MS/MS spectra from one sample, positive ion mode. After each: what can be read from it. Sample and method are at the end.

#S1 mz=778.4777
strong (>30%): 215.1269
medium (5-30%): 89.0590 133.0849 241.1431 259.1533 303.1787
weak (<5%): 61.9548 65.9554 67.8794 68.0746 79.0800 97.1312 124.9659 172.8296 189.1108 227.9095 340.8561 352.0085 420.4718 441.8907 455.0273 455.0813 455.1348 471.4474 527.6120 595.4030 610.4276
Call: Likely formula C35H68O17 ([M+NH4]+, ion C35H72NO17+). Confidence 0.95. It comes off at 6.2 min.
Annotated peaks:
303.1787: C15H27O6+
259.1533: C13H23O5+
241.1431: C13H21O4+
215.1269: C11H19O4+
133.0849: C6H13O3+
89.0590: C4H9O2+
Chance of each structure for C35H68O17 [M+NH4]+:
0.22 O=C(O)CCCCCCCC(=O)OCCOCCOCCOCCOCCOCCOCCOCCOCCOCCOCCOCCOCCO (in silico)
0.78 something else

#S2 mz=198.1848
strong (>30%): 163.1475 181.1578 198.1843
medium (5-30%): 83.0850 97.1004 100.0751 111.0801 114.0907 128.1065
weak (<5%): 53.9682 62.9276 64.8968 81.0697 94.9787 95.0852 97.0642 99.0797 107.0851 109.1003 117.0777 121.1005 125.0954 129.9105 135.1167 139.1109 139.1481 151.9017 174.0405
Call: Composition C12H24NO+; not identified further. Possibly formed in the source. Confidence 1.00. It comes off at 6.6 min.
Annotated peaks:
198.1843: C12H24NO+ (precursor)
181.1578: C12H21O+ loss of NH3
163.1475: C12H19+ loss of H2O + NH3
139.1481: C10H19+ loss of C2H5NO
139.1109: C9H15O+ loss of C3H9N
135.1167: C10H15+ loss of C2H9NO
128.1065: C7H14NO+ loss of C5H10
125.0954: C8H13O+ loss of C4H11N
121.1005: C9H13+ loss of C3H11NO
114.0907: C6H12NO+ loss of C6H12
111.0801: C7H11O+ loss of C5H13N
109.1003: C8H13+ loss of C4H11NO
107.0851: C8H11+ loss of C4H13NO
100.0751: C5H10NO+ loss of C7H14
99.0797: C6H11O+ loss of C6H13N
97.1004: C7H13+
97.0642: C6H9O+
95.0852: C7H11+
83.0850: C6H11+
81.0697: C6H9+

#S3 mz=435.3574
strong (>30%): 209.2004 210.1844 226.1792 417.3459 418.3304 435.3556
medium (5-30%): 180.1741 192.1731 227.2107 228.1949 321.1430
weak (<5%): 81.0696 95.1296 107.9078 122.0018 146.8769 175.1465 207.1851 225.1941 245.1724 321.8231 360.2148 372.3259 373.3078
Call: Composition C26H47N2O3+; not identified further. Confidence 0.99. It comes off at 8.9 min.
Annotated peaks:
435.3556: C26H47N2O3+ (precursor)
418.3304: C26H44NO3+ loss of NH3
417.3459: C26H45N2O2+ loss of H2O
228.1949: C13H26NO2+
227.2107: C13H27N2O+
226.1792: C13H24NO2+
225.1941: C13H25N2O+
210.1844: C13H24NO+
209.2004: C13H25N2+
192.1731: C13H22N+
180.1741: C12H22N+

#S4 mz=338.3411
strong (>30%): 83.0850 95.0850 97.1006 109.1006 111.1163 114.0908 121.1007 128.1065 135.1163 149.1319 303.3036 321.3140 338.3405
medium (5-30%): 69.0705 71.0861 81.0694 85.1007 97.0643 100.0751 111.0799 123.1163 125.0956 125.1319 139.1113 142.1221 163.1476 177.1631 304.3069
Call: FA 22:1 amide, C22H43NO, [M+H]+ (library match). (fatty acid amide). It comes off at 11.1 min.
Annotated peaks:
338.3405: C22H44NO+ (precursor)
321.3140: C22H41O+ loss of NH3
303.3036: C22H39+ loss of H2O + NH3
177.1631: C13H21+
163.1476: C12H19+
149.1319: C11H17+
142.1221: C8H16NO+
139.1113: C9H15O+
135.1163: C10H15+
128.1065: C7H14NO+
125.1319: C9H17+
125.0956: C8H13O+
123.1163: C9H15+
121.1007: C9H13+
114.0908: C6H12NO+
111.1163: C8H15+
111.0799: C7H11O+
109.1006: C8H13+
100.0751: C5H10NO+
97.1006: C7H13+
97.0643: C6H9O+
95.0850: C7H11+
85.1007: C6H13+
83.0850: C6H11+
81.0694: C6H9+
71.0861: C5H11+
69.0705: C5H9+

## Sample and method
Source given for the study: environmental samples
Instrument: Q Exactive
Setting: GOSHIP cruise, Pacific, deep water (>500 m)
Material: deep seawater dissolved organic matter
Data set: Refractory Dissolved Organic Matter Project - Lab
